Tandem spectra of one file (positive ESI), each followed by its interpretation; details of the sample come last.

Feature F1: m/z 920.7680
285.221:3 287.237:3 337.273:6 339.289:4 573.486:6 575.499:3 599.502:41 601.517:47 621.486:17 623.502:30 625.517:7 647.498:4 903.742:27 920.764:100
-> [M+NH4]+ of TG 56:8, C59H98O6 (rule-based lipid annotation). It comes off at 603 s.
Peaks:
- 285.221 = C20H29O+
- 287.237 = C20H31O+
- 337.273 = C21H37O3+
- 339.289 = C21H39O3+
- 573.486 = C37H65O4+
- 599.502 = C39H67O4+
- 601.517 = C39H69O4+
- 621.486 = C41H65O4+
- 623.502 = C41H67O4+
- 625.517 = C41H69O4+
- 903.742 = C59H99O6+ loss of NH3
- 920.764 = C59H102NO6+ precursor

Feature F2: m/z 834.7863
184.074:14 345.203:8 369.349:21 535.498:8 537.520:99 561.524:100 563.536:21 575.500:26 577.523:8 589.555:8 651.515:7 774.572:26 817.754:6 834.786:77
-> Likely formula C53H100O5 ([M+NH4]+, ion C53H104NO5+). Likely class: Glycerolipids. It comes off at 650 s.
Peaks:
- 184.074 = C9H12O4+•
- 369.349 = C27H45+
- 537.520 = C35H69O3+
- 561.524 = C37H69O3+
- 563.536 = C37H71O3+
- 589.555 = C39H73O3+
- 834.786 = C53H104NO5+ precursor

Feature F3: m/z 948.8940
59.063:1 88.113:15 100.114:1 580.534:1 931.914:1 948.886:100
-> Not annotated. It comes off at 653 s.

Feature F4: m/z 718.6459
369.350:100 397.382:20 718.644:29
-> Level 3: CE 22:4 | C49H80O2 | [M+NH4]+. It comes off at 653 s.
Peaks:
- 369.350 = C27H45+
- 397.382 = C29H49+
- 718.644 = C49H84NO2+ precursor

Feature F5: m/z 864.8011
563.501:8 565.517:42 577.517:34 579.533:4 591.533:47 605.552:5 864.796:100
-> Level 3: TG 51:1 | C54H102O6 | [M+NH4]+. It comes off at 645 s.
Peaks:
- 563.501 = C36H67O4+
- 565.517 = C36H69O4+
- 577.517 = C37H69O4+
- 579.533 = C37H71O4+
- 591.533 = C38H71O4+
- 605.552 = C39H73O4+
- 864.796 = C54H106NO6+ precursor

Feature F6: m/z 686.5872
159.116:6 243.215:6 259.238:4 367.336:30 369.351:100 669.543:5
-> Fragments are those of a cholesteryl ester. Mass fits CE 20:6, C47H72O2, as [M+NH4]+. It comes off at 618 s.
Peaks:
- 159.116 = C12H15+
- 367.336 = C27H43+
- 369.351 = C27H45+

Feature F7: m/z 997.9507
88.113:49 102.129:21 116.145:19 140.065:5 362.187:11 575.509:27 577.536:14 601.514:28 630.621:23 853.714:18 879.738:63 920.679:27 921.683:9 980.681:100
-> Unknown. It comes off at 625 s.

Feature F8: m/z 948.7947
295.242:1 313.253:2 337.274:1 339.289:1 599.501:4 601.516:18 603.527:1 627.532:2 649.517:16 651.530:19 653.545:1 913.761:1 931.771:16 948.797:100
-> Lipid: TG 58:8 (C61H102O6, [M+NH4]+). It comes off at 614 s.
Peaks:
- 295.242 = C22H31+
- 313.253 = C22H33O+
- 337.274 = C21H37O3+
- 339.289 = C21H39O3+
- 599.501 = C39H67O4+
- 601.516 = C39H69O4+
- 627.532 = C41H71O4+
- 649.517 = C43H69O4+
- 651.530 = C43H71O4+
- 913.761 = C61H101O5+ loss of H2O + NH3
- 931.771 = C61H103O6+ loss of NH3
- 948.797 = C61H106NO6+ precursor

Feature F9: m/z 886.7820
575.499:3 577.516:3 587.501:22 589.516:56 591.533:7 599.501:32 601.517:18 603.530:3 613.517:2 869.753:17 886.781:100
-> [M+NH4]+ of TG 53:4, C56H100O6 (rule-based lipid annotation). It comes off at 623 s.
Peaks:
- 575.499 = C37H67O4+
- 577.516 = C37H69O4+
- 587.501 = C38H67O4+
- 589.516 = C38H69O4+
- 591.533 = C38H71O4+
- 599.501 = C39H67O4+
- 601.517 = C39H69O4+
- 613.517 = C40H69O4+
- 886.781 = C56H104NO6+ precursor

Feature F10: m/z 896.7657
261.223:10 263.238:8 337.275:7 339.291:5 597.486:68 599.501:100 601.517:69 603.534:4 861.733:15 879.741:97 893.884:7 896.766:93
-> Lipid: TG 54:6 (C57H98O6, [M+NH4]+). Only the total of carbons and double bonds is known. It comes off at 606 s.
Peaks:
- 261.223 = C18H29O+
- 263.238 = C18H31O+
- 337.275 = C21H37O3+
- 339.291 = C21H39O3+
- 597.486 = C39H65O4+
- 599.501 = C39H67O4+
- 601.517 = C39H69O4+
- 603.534 = C39H71O4+
- 861.733 = C57H97O5+ loss of H2O + NH3
- 879.741 = C57H99O6+ loss of NH3
- 896.766 = C57H102NO6+ precursor

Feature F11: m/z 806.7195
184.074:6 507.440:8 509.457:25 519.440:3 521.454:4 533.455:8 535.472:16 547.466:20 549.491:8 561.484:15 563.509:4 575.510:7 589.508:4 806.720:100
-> Ion formula C50H96NO6+; adduct and structure open. Likely class: Glycerolipids. It comes off at 602 s.
Peaks:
- 184.074 = C9H12O4+•
- 507.440 = C32H59O4+
- 509.457 = C32H61O4+
- 519.440 = C33H59O4+
- 521.454 = C33H61O4+
- 533.455 = C34H61O4+
- 535.472 = C34H63O4+
- 549.491 = C35H65O4+
- 561.484 = C36H65O4+
- 589.508 = C37H67NO4+•
- 806.720 = C50H96NO6+ precursor

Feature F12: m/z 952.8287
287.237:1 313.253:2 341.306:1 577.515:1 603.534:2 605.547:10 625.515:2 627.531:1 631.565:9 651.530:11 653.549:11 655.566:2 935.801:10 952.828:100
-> triacylglycerol; TG 58:6; C61H106O6; [M+NH4]+. It comes off at 640 s.
Peaks:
- 287.237 = C20H31O+
- 313.253 = C22H33O+
- 341.306 = C21H41O3+
- 603.534 = C39H71O4+
- 605.547 = C39H73O4+
- 625.515 = C41H69O4+
- 627.531 = C41H71O4+
- 631.565 = C41H75O4+
- 653.549 = C43H73O4+
- 655.566 = C43H75O4+
- 935.801 = C61H107O6+ loss of NH3
- 952.828 = C61H110NO6+ precursor

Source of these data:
Source: Homo sapiens
Clinical group: control
Material: plasma
Data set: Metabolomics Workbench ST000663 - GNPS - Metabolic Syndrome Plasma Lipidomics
